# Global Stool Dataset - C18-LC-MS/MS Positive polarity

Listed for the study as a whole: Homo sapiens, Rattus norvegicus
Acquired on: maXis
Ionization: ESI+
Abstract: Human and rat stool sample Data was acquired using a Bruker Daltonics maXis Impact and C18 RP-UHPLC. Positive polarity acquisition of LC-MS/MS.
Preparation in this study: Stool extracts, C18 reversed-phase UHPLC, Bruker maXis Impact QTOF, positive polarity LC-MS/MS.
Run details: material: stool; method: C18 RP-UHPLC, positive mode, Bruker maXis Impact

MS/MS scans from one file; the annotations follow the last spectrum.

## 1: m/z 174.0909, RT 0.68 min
47.947  21
55.920  22
94.064  86 [C6H8N+]
105.059  25
106.066  45 [C7H8N+]
107.046  23
107.074  146
108.048  34
108.079  21
110.090  21
112.953  23
113.032  23
118.061  22
120.053  25
120.078  37
125.007  24
129.055  21
130.065  165 [C9H8N+]
130.902  26
131.072  117
132.002  22
132.081  82 [C9H10N+]
133.049  42
136.008  26
136.113  21
138.989  22
143.070  24
144.080  421 [C10H10N+]
145.084  137
146.095  64 [C10H12N+]
148.041  57
148.076  33 [C9H10NO+]
153.044  23
159.073  29
174.091  999 [precursor]
## 2: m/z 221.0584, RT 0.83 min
103.053  233
107.061  401 [C6H7N2+]
108.043  93
108.068  816
118.049  63
120.081  446 [C8H10N+]
134.060  58
134.095  55
146.096  82
147.065  58 [C7H7N4+]
148.076  101
148.104  61
157.076  56 [C10H9N2+]
159.077  136
160.074  54
161.097  55
162.092  61
164.071  110
169.062  165
170.071  87 [C10H8N3+]
174.094  60
175.090  60
176.073  98
176.110  78
177.070  65
178.050  59
181.027  77 [C7H6ClN4+]
185.082  866 [C10H9N4+]
186.089  999
187.093  139
192.073  55
192.102  63
201.064  64
204.096  64
219.112  81
221.058  372 [precursor]
## 3: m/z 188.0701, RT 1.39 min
93.058  250
94.065  192
95.085  181
98.066  168
100.935  283
103.061  155
107.074  205
108.077  158
108.898  179
109.973  158
115.052  274
116.050  296 [C8H6N+]
117.056  308
118.064  352 [C8H8N+]
118.965  220
128.049  259 [C9H6N+]
129.058  160
129.100  190
130.065  162 [C9H8N+]
131.074  177
134.060  205 [C8H8NO+]
142.066  235 [C10H8N+]
143.035  179
143.071  337
144.044  566 [C9H6NO+]
144.081  999 [C10H10N+]
151.022  153
158.098  149
159.097  194
162.054  541 [C9H8NO2+]
170.059  179 [C11H8NO+]
172.006  145
172.040  196 [C10H6NO2+]
172.070  235
175.039  147
186.090  188
## 4: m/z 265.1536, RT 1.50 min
91.054  45 [C7H7+]
103.054  147 [C8H7+]
109.039  48 [C5H5N2O+]
116.072  49 [C5H10NO2+]
118.069  71
120.081  999 [C8H10N+]
121.083  101
132.077  62
134.061  67 [C8H8NO+]
136.071  44
139.082  49
147.068  41
148.075  76 [C9H10NO+]
152.075  53
160.072  56
162.088  42
164.071  57 [C9H10NO2+]
172.079  42
177.063  55
182.065  58
189.074  48
190.048  46
206.080  41 [C11H12NO3+]
218.098  56
219.154  64
220.103  48
220.147  42
230.086  47
231.075  128
233.087  43
246.096  74
247.096  42
249.090  50
250.111  53
263.145  47
265.151  59 [precursor]
## 5: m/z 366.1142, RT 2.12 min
113.036  60
114.038  363 [C5H8NS+]
115.038  31
116.033  34
120.082  131
121.068  28
130.087  29
134.094  21
136.075  21
142.033  63 [C6H8NOS+]
160.043  999 [C6H10NO2S+]
161.047  76
162.040  72 [C5H8NO5+]
164.107  25
166.088  41
174.058  24
184.106  23
207.078  25
214.090  25
251.109  20
254.075  22
364.178  28
## 6: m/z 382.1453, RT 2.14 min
100.040  121 [C4H6NO2+]
107.050  118 [C7H7O+]
110.073  242
120.081  125 [C8H10N+]
122.061  755 [C7H8NO+]
123.045  86 [C7H7O2+]
126.036  81 [C6H8NS+]
128.054  609 [C6H10NS+]
129.058  105
130.047  74
136.075  205 [C8H10NO+]
143.064  138 [C6H11N2S+]
146.064  107 [C6H12NOS+]
148.078  81 [C6H14NOS+]
153.066  102 [C7H9N2O2+]
155.070  84 [C8H11O3+]
156.077  84 [C6H10N3O2+]
160.041  115 [C6H10NO2S+]
163.089  252 [C6H15N2OS+]
164.072  633
165.052  74
165.074  90
174.059  964 [C7H12NO2S+]
175.063  205
176.057  70
178.134  112 [C10H16N3+]
189.069  999
191.080  240 [C10H11N2O2+]
192.071  78
201.074  106
229.064  99 [C9H13N2O3S+]
253.124  79 [C14H21O2S+]
277.105  80
320.163  72
323.109  165
336.144  76
## 7: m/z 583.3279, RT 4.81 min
120.085  44
124.084  43
130.093  84
134.103  70
136.081  56
148.117  44
160.121  85
162.134  207 [C5H16N5O+]
180.111  181
197.136  67
223.154  587
224.156  135
229.163  51
241.127  59
255.143  44
273.166  45
325.202  46
328.168  43
387.197  69
436.233  48
476.306  70
502.285  65 [C27H33FN9+]
503.281  47 [C26H32FN10+]
519.308  135 [C27H36FN10+]
520.294  897 [C27H35FN9O+]
521.298  288
522.306  75
523.299  53
537.320  721 [C27H38FN10O+]
538.324  285
539.331  106 [C27H40FN10O+]
540.348  46
541.337  55
565.316  175 [C28H38FN10O2+]
581.388  74
583.329  999 [precursor]
## 8: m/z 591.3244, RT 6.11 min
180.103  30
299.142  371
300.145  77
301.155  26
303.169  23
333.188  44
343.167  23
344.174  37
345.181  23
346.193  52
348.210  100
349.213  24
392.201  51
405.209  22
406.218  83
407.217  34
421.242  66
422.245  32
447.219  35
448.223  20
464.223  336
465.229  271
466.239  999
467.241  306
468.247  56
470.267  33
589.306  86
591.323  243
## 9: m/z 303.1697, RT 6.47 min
108.080  21
120.080  24
124.075  62 [C7H10NO+]
148.074  68 [C9H10NO+]
166.085  103 [C9H12NO2+]
174.089  28
180.100  42 [C10H14NO2+]
187.121  26
198.126  32
199.084  22
199.132  26
200.131  21
201.101  23
201.137  22
202.120  29
213.101  47 [C13H13N2O+]
214.109  59
215.116  179 [C13H15N2O+]
215.152  63 [C14H19N2+]
216.120  23
226.121  67 [C15H16NO+]
227.117  55 [C14H15N2O+]
228.124  105
229.131  92
230.139  128
231.145  39
240.135  20
241.132  20
243.148  999 [C15H19N2O+]
244.151  159
257.161  21
267.147  22
274.128  35
285.158  25
288.144  23
303.168  200 [precursor]
## 10: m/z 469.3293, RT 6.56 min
105.070  286 [C8H9+]
119.084  795 [C9H11+]
121.101  646 [C9H13+]
123.114  470
131.085  347 [C10H11+]
133.100  628 [C10H13+]
135.117  285 [C10H15+]
137.097  286 [C9H13O+]
145.100  764 [C11H13+]
147.115  429 [C11H15+]
157.099  655
159.116  632 [C12H15+]
161.133  433 [C12H17+]
171.116  497 [C13H15+]
173.132  473 [C13H17+]
175.147  429 [C13H19+]
180.102  659
185.130  401
187.147  999 [C14H19+]
189.161  325
199.147  561 [C15H19+]
201.163  650 [C15H21+]
203.141  356 [C14H19O+]
213.161  529
219.173  389 [C15H23O+]
229.158  294 [C16H21O+]
231.174  416 [C16H23O+]
233.155  326
239.177  286
289.152  360
342.168  583
344.179  311
405.312  663 [C29H41O+]
423.322  254 [C29H43O2+]
433.307  299 [C30H41O2+]
451.322  357 [C30H43O3+]
## 11: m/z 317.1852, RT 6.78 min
105.070  64 [C8H9+]
107.048  66 [C7H7O+]
109.100  71 [C8H13+]
120.079  91
134.094  68
138.093  135
148.116  65
176.107  70 [C11H14NO+]
180.100  152 [C10H14NO2+]
184.112  65 [C13H14N+]
194.119  96
200.100  95
212.146  110
213.102  119 [C13H13N2O+]
213.133  165
215.113  80
227.117  112 [C14H15N2O+]
228.124  188
229.133  292 [C14H17N2O+]
242.141  84
243.144  155
244.155  230
245.160  66
254.161  76
256.071  84
257.163  999 [C16H21N2O+]
258.167  237
272.159  81
274.140  65
281.169  73
287.134  69
288.152  142
299.173  75 [C18H23N2O2+]
302.156  83
315.089  83
317.183  437 [precursor]
## 12: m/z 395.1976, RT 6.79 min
107.050  493 [C7H7O+]
108.052  25
134.060  38
152.071  106 [C8H10NO2+]
166.086  23
174.092  43 [C11H12NO+]
188.106  34
226.121  37
229.134  695 [C14H17N2O+]
230.136  119
243.151  50
244.133  29
253.133  20
261.159  47 [C15H21N2O2+]
271.143  102 [C16H19N2O2+]
272.130  73
273.126  50 [C20H17O+]
288.147  48
289.155  999 [C16H21N2O3+]
290.158  172
291.161  23
395.198  37 [precursor]
## 13: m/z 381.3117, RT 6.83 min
105.073  132
109.104  144
111.080  140 [C7H11O+]
131.085  166 [C10H11+]
135.081  360 [C9H11O+]
135.117  136 [C10H15+]
141.069  213 [C11H9+]
145.102  196 [C11H13+]
147.117  161 [C11H15+]
149.096  277 [C10H13O+]
149.126  121
151.078  449
152.074  142
155.070  216 [C8H11O3+]
157.097  121 [C7H13N2O2+]
163.075  473 [C10H11O2+]
165.091  224 [C10H13O2+]
166.085  194 [C9H12NO2+]
177.090  162 [C11H13O2+]
179.098  154
189.127  126 [C13H17O+]
191.105  177 [C12H15O2+]
206.113  230
219.173  135 [C15H23O+]
247.204  281 [C17H27O+]
257.187  263 [C13H25N2O3+]
275.201  392
292.227  747 [C18H30NO2+]
293.236  130
346.276  926 [C22H36NO2+]
347.280  206
348.288  181
362.143  120
363.299  999 [C22H39N2O2+]
364.304  166
365.317  162

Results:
1 (174.0909): The ion is C11H12NO+.
Structure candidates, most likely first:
- C[n+]1cccc(Cc2ccco2)c1 as [M]+ (in silico): 0.06
- 5-(furan-2-ylmethyl)-2-methylpyridine, Cc1ccc(Cc2ccco2)cn1 as [M+H]+: 0.04
- not listed: 0.90
2 (221.0584): C10H10ClN4+; most likely C10H9ClN4 as [M+H]+. No structure assigned.
Structure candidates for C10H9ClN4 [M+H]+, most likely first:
- 4-N-(6-chloropyridazin-3-yl)benzene-1,4-diamine, Nc1ccc(Nc2ccc(Cl)nn2)cc1: 0.11
- Nc1ccc(Nc2nccc(Cl)n2)cc1 (in silico): 0.05
- not listed: 0.84
3 (188.0701): The ion is C11H10NO2+.
4 (265.1536): C14H21N2O3+; most likely C14H20N2O3 as [M+H]+. No structure assigned. Class: Carboxylic acids and derivatives.
5 (366.1142): C16H20N3O5S+; most likely C16H19N3O5S as [M+H]+. No structure assigned. (p = 0.92).
Structure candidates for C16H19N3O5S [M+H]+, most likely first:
- amoxicillin diketopiperazine, CC1(C)SC(C2NC(=O)C(c3ccc(O)cc3)NC2=O)NC1C(=O)O: 0.18
- not listed: 0.82
6 (382.1453): C17H24N3O5S+; most likely C17H23N3O5S as [M+H]+. No structure assigned. (p = 0.95).
Structure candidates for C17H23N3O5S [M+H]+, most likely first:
- CC(=O)NC(C(=O)NCC1NC(C(=O)O)C(C)(C)S1)c1ccc(O)cc1 (in silico): 0.16
- not listed: 0.84
7 (583.3279): Ion C28H40FN10O3+; neutral C28H39FN10O3, RDBE 14; structure open.
8 (591.3244): Not annotated.
9 (303.1697): The ion is C17H23N2O3+. Class: Tetrapyrroles and derivatives.
10 (469.3293): The ion is C30H45O4+. (p = 0.99)
11 (317.1852): C18H25N2O3+; most likely C18H24N2O3 as [M+H]+. No structure assigned.
12 (395.1976): C23H27N2O4+; most likely C23H26N2O4 as [M+H]+. No structure assigned. (p = 0.97)
13 (381.3117): Best ion formula, uncertain: C22H41N2O3+.
